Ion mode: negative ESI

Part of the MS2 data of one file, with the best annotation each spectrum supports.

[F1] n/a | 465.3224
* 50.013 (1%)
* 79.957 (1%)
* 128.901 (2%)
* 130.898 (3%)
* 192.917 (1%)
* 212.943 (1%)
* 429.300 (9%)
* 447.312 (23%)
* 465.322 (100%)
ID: Likely formula C27H46O6 ([M-H]-, ion C27H45O6-).
Structure candidates for C27H46O6 [M-H]-, most likely first: 0.24 CC(CCCC(C)C1CCC2C3C(O)C(O)C4CC(O)CCC4(C)C3CC(O)C12C)C(=O)O | 0.09 CC(CCCC(C)C1C(O)CC2C3C(O)CC4CC(O)CCC4(C)C3CC(O)C21C)C(=O)O | 0.05 CC(C)CCCC(C)C1CCC2C3=CC(O)C4(O)CC(O)C(O)CC4(C)C3(O)C(O)CC21C | 0.62 none of these
Assigned peaks: 465.322 = C27H45O6- precursor | 447.312 = C27H43O5- (loss of H2O) | 429.300 = C27H41O4- (loss of 2 H2O)

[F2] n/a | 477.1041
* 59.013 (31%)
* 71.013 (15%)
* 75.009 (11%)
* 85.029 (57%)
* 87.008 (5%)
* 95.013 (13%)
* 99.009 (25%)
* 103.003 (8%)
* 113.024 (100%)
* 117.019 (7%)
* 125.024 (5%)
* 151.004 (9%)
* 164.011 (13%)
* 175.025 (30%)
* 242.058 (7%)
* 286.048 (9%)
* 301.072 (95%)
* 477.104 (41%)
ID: Composition C22H21O12-; not identified further.
Assigned peaks: 477.104 = C22H21O12- precursor | 301.072 = C16H13O6- | 175.025 = C6H7O6- | 125.024 = C6H5O3- | 117.019 = C4H5O4- | 113.024 = C5H5O3- | 103.003 = C3H3O4- | 99.009 = C4H3O3- | 95.013 = C5H3O2- | 87.008 = C3H3O3- | 85.029 = C4H5O2- | 75.009 = C2H3O3- | 71.013 = C3H3O2- | 59.013 = C2H3O2-

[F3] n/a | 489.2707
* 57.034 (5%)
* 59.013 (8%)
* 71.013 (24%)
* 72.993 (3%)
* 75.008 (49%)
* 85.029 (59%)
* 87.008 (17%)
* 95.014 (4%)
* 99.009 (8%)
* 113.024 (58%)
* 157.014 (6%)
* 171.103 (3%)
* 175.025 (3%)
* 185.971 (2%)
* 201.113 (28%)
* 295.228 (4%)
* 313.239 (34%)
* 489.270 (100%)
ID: Likely formula C24H42O10 ([M-H]-, ion C24H41O10-). Likely class: Fatty Acyls.
Structure candidates for C24H42O10 [M-H]-, most likely first: 0.11 9-Hydroxy-10-O-glucuronoside-12Z-octadecenoate, CCCCCC=CCC(OC1OC(C(=O)O)C(O)C(O)C1O)C(O)CCCCCCCC(=O)O | 0.08 12-Hydroxy-13-O-glucuronoside-octadec-9Z-enoate, CCCCCC(O)C(CC=CCCCCCCCC(=O)O)OC1OC(C(=O)O)C(O)C(O)C1O | 0.07 10-Hydroxy-octadec-12Z-enoate-9-glucuronide, CCCCCC=CCC(O)C(CCCCCCCC(=O)O)OC1OC(C(=O)O)C(O)C(O)C1O | 0.03 12-O-Glucuronoside-13-hydroxyoctadec-9Z-enoate, CCCCCC(OC1OC(C(=O)O)C(O)C(O)C1O)C(O)CC=CCCCCCCCC(=O)O | 0.71 none of these
Assigned peaks: 489.270 = C24H41O10- precursor | 313.239 = C18H33O4- | 295.228 = C18H31O3- | 201.113 = C10H17O4- | 175.025 = C6H7O6- | 171.103 = C9H15O3- | 157.014 = C6H5O5- | 113.024 = C5H5O3- | 99.009 = C4H3O3- | 95.014 = C5H3O2- | 87.008 = C3H3O3- | 85.029 = C4H5O2- | 75.008 = C2H3O3- | 72.993 = C2HO3- | 71.013 = C3H3O2- | 59.013 = C2H3O2- | 57.034 = C3H5O-

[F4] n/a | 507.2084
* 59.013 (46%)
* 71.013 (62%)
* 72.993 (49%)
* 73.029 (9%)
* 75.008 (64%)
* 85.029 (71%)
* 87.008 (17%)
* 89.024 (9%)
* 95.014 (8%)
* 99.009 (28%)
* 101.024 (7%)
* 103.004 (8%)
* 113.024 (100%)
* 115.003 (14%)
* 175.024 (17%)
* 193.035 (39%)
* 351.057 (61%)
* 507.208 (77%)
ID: Composition C22H35O13-; not identified further.
Assigned peaks: 507.208 = C22H35O13- precursor | 351.057 = C12H15O12- | 193.035 = C6H9O7- | 175.024 = C6H7O6- | 115.003 = C4H3O4- | 113.024 = C5H5O3- | 103.004 = C3H3O4- | 101.024 = C4H5O3- | 99.009 = C4H3O3- | 95.014 = C5H3O2- | 89.024 = C3H5O3- | 87.008 = C3H3O3- | 85.029 = C4H5O2- | 75.008 = C2H3O3- | 73.029 = C3H5O2- | 72.993 = C2HO3- | 71.013 = C3H3O2- | 59.013 = C2H3O2-

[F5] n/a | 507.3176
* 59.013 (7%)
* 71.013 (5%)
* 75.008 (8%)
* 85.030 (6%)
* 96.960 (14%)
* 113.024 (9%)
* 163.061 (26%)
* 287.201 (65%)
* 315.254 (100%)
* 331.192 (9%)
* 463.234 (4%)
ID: Likely formula C24H46O8 ([M+HCOO]-, ion C25H47O10-). Likely class: Fatty Acyls.
Assigned peaks: 315.254 = C18H35O4- | 163.061 = C6H11O5- | 113.024 = C5H5O3- | 85.030 = C4H5O2- | 75.008 = C2H3O3- | 71.013 = C3H3O2- | 59.013 = C2H3O2-

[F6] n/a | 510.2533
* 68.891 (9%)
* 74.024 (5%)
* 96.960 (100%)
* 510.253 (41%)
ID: Likely formula C26H41NO7S ([M-H]-, ion C26H40NO7S-). Likely class: Steroids and steroid derivatives.
Structure candidates for C26H41NO7S [M-H]-, most likely first: 0.49 CC(CCC(=O)NCC(=O)O)C1CCC2C3CC=C4CC(OS(=O)(=O)O)CCC4(C)C3CCC12C | 0.51 none of these
Assigned peaks: 510.253 = C26H40NO7S- precursor | 96.960 = HO4S- | 74.024 = C2H4NO2-

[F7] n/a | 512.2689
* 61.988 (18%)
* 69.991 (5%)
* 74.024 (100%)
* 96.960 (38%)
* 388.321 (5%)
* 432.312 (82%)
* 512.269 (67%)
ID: Composition C26H42NO7S-; not identified further. Likely class: Steroids and steroid derivatives.
Assigned peaks: 512.269 = C26H42NO7S- precursor | 432.312 = C26H42NO4- (loss of SO3) | 388.321 = C25H42NO2- | 96.960 = HO4S- | 74.024 = C2H4NO2-

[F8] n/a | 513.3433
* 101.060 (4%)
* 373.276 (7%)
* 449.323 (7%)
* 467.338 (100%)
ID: Composition C28H49O8-; not identified further. Likely class: Steroids and steroid derivatives.
Assigned peaks: 467.338 = C27H47O6- (loss of CH2O2) | 101.060 = C5H9O2-

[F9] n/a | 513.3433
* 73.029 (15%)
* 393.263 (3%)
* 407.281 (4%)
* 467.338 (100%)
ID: Composition C28H49O8-; not identified further. Likely class: Steroids and steroid derivatives.
Assigned peaks: 467.338 = C27H47O6- (loss of CH2O2) | 73.029 = C3H5O2-

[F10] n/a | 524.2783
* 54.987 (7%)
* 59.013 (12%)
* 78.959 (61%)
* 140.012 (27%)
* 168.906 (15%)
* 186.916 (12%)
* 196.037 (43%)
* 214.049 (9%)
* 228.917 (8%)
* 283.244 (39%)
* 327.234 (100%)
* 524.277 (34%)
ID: Lipid: LPE 22:6 (C27H44NO7P, [M-H]-).
Assigned peaks: 524.277 = C27H43NO7P- precursor | 283.244 = C21H31- | 214.049 = C5H13NO6P- | 196.037 = C5H11NO5P- | 140.012 = C2H7NO4P- | 78.959 = O3P- | 59.013 = C2H3O2-

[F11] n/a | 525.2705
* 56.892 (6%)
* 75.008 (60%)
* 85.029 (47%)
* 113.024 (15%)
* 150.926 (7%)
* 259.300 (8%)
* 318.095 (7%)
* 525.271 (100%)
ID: Composition C27H41O10-; not identified further.
Assigned peaks: 525.271 = C27H41O10- precursor | 318.095 = C13H18O9-• | 113.024 = C5H5O3- | 85.029 = C4H5O2- | 75.008 = C2H3O3-

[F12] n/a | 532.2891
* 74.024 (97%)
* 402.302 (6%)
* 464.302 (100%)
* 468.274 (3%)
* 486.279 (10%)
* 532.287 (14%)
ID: No confident match or formula.

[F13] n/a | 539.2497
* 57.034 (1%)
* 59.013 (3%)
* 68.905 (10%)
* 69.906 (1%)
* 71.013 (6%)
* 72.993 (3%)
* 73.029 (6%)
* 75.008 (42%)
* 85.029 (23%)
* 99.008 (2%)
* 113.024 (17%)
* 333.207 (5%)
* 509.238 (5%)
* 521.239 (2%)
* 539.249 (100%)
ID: Likely formula C27H40O11 ([M-H]-, ion C27H39O11-). Likely class: Steroids and steroid derivatives.
Structure candidates for C27H40O11 [M-H]-, most likely first: 0.06 Tetrahydroaldosterone-3-glucuronide, CC12CCC(OC3OC(C(=O)O)C(O)C(O)C3O)CC1CCC1C2C2CC3(C(O)O2)C(C(=O)CO)CCC13 | 0.05 CC12CCC(OC3OC(C(=O)O)C(O)C(O)C3O)CC1CCC1C2C(=O)CC2(C)C1CCC2(O)C(=O)CO | 0.04 CC12CCC(O)CC1CCC1C2C(=O)CC2(C)C1CCC2(O)C(=O)COC1OC(C(=O)O)C(O)C(O)C1O | 0.85 none of these
Assigned peaks: 539.249 = C27H39O11- precursor | 521.239 = C27H37O10- (loss of H2O) | 509.238 = C26H37O10- (loss of CH2O) | 333.207 = C20H29O4- | 113.024 = C5H5O3- | 99.008 = C4H3O3- | 85.029 = C4H5O2- | 75.008 = C2H3O3- | 73.029 = C3H5O2- | 72.993 = C2HO3- | 71.013 = C3H3O2- | 59.013 = C2H3O2-

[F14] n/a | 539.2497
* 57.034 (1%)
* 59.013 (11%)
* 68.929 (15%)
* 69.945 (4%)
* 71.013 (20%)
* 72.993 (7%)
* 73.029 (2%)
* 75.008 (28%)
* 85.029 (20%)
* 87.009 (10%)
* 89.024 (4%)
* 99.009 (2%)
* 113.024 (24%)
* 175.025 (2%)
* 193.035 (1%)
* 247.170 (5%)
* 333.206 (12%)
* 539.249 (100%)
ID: Likely formula C27H40O11 ([M-H]-, ion C27H39O11-).
Structure candidates for C27H40O11 [M-H]-, most likely first: 0.06 Tetrahydroaldosterone-3-glucuronide, CC12CCC(OC3OC(C(=O)O)C(O)C(O)C3O)CC1CCC1C2C2CC3(C(O)O2)C(C(=O)CO)CCC13 | 0.05 CC12CCC(OC3OC(C(=O)O)C(O)C(O)C3O)CC1CCC1C2C(=O)CC2(C)C1CCC2(O)C(=O)CO | 0.04 CC12CCC(O)CC1CCC1C2C(=O)CC2(C)C1CCC2(O)C(=O)COC1OC(C(=O)O)C(O)C(O)C1O | 0.85 none of these
Assigned peaks: 539.249 = C27H39O11- precursor | 333.206 = C20H29O4- | 247.170 = C16H23O2- | 193.035 = C6H9O7- | 175.025 = C6H7O6- | 113.024 = C5H5O3- | 99.009 = C4H3O3- | 89.024 = C3H5O3- | 87.009 = C3H3O3- | 85.029 = C4H5O2- | 75.008 = C2H3O3- | 73.029 = C3H5O2- | 72.993 = C2HO3- | 71.013 = C3H3O2- | 59.013 = C2H3O2-

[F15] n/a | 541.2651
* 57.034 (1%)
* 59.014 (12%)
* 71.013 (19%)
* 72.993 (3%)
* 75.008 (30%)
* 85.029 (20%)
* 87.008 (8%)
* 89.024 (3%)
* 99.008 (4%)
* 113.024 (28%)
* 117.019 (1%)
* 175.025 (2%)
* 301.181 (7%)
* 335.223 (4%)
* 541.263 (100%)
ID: Ion formula probably C27H41O11-.
Structure candidates for C27H42O11 [M-H]-, most likely first: 0.33 CC12CCC(O)CC1CCC1C2C(O)CC2(C)C1CCC2(O)C(=O)COC1OC(C(=O)O)C(O)C(O)C1O | 0.20 Cortolone-3-glucuronide, CC12CC(OC3OC(C(=O)O)C(O)C(O)C3O)CCC1CCC1C2C(=O)CC2(C)C1CCC2(O)C(O)CO | 0.05 CC12CCC(OC3OC(C(=O)O)C(O)C(O)C3O)CC1CCC1C2C(O)CC2(C)C1CCC2(O)C(=O)CO | 0.42 none of these
Assigned peaks: 541.263 = C27H41O11- precursor | 335.223 = C20H31O4- | 301.181 = C19H25O3- | 175.025 = C6H7O6- | 113.024 = C5H5O3- | 99.008 = C4H3O3- | 89.024 = C3H5O3- | 87.008 = C3H3O3- | 85.029 = C4H5O2- | 75.008 = C2H3O3- | 72.993 = C2HO3- | 71.013 = C3H3O2- | 59.014 = C2H3O2-

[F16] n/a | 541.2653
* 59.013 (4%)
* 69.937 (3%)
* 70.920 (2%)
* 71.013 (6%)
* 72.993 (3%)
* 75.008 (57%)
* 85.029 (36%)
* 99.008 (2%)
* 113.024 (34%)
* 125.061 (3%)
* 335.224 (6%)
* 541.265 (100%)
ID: Likely formula C27H42O11 ([M-H]-, ion C27H41O11-). Likely class: Steroids and steroid derivatives.
Structure candidates for C27H42O11 [M-H]-, most likely first: 0.24 Cortolone-3-glucuronide, CC12CC(OC3OC(C(=O)O)C(O)C(O)C3O)CCC1CCC1C2C(=O)CC2(C)C1CCC2(O)C(O)CO | 0.13 CC12CCC(O)CC1CCC1C2C(O)CC2(C)C1CCC2(O)C(=O)COC1OC(C(=O)O)C(O)C(O)C1O | 0.13 CC12CCC(OC3OC(C(=O)O)C(O)C(O)C3O)CC1CCC1C2C(O)CC2(C)C1CCC2(O)C(=O)CO | 0.50 none of these
Assigned peaks: 541.265 = C27H41O11- precursor | 125.061 = C7H9O2- | 113.024 = C5H5O3- | 85.029 = C4H5O2- | 75.008 = C2H3O3- | 72.993 = C2HO3- | 71.013 = C3H3O2- | 59.013 = C2H3O2-

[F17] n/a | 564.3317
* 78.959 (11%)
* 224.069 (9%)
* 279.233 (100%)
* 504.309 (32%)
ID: Lipid: LPC 18:2 (C26H50NO7P, [M+HCOO]-). The chain is known only by its carbons and double bonds.
Assigned peaks: 504.309 = C25H47NO7P- (loss of C2H4O2) | 279.233 = C18H31O2- | 224.069 = C7H15NO5P- | 78.959 = O3P-

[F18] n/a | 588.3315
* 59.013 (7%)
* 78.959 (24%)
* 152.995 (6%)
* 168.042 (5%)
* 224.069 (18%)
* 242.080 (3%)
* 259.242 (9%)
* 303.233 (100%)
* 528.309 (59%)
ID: Lipid: LPC 20:4 (C28H50NO7P, [M+HCOO]-).
Assigned peaks: 528.309 = C27H47NO7P- (loss of C2H4O2) | 303.233 = C20H31O2- | 259.242 = C19H31- | 224.069 = C7H15NO5P- | 168.042 = C4H11NO4P- | 152.995 = C3H6O5P- | 78.959 = O3P- | 59.013 = C2H3O2-

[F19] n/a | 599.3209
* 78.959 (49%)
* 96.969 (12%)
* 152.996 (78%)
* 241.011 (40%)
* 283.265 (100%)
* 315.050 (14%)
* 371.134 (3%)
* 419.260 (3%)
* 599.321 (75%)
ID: Level 3: LPI 18:0 | C27H53O12P | [M-H]-. The spectrum gives chain length, not branching or attachment site.
Assigned peaks: 599.321 = C27H52O12P- precursor | 283.265 = C18H35O2- | 241.011 = C6H10O8P- | 152.996 = C3H6O5P- | 96.969 = H2O4P- | 78.959 = O3P-

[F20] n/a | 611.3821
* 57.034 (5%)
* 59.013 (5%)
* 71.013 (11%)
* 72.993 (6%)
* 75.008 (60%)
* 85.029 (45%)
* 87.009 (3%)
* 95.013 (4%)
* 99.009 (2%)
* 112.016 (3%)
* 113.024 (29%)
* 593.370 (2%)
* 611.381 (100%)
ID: Likely formula C33H56O10 ([M-H]-, ion C33H55O10-). Likely class: Steroids and steroid derivatives.
Structure candidates for C33H56O10 [M-H]-, most likely first: 0.16 cholestane-3,7,12,25-tetrol-3-glucuronide, CC(CCCC(C)(C)O)C1CCC2C3C(O)CC4CC(OC5OC(C(=O)O)C(O)C(O)C5O)CCC4(C)C3CC(O)C12C | 0.84 none of these
Assigned peaks: 611.381 = C33H55O10- precursor | 113.024 = C5H5O3- | 99.009 = C4H3O3- | 95.013 = C5H3O2- | 87.009 = C3H3O3- | 85.029 = C4H5O2- | 75.008 = C2H3O3- | 72.993 = C2HO3- | 71.013 = C3H3O2- | 59.013 = C2H3O2- | 57.034 = C3H5O-

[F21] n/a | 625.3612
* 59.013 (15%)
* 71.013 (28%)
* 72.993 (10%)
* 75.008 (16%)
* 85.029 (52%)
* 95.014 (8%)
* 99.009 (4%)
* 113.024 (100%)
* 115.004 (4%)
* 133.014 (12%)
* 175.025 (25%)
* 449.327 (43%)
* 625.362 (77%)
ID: Composition C33H53O11-; not identified further. Likely class: Steroids and steroid derivatives.
Assigned peaks: 625.362 = C33H53O11- precursor | 449.327 = C27H45O5- | 175.025 = C6H7O6- | 133.014 = C4H5O5- | 113.024 = C5H5O3- | 95.014 = C5H3O2- | 85.029 = C4H5O2- | 75.008 = C2H3O3- | 72.993 = C2HO3- | 71.013 = C3H3O2- | 59.013 = C2H3O2-
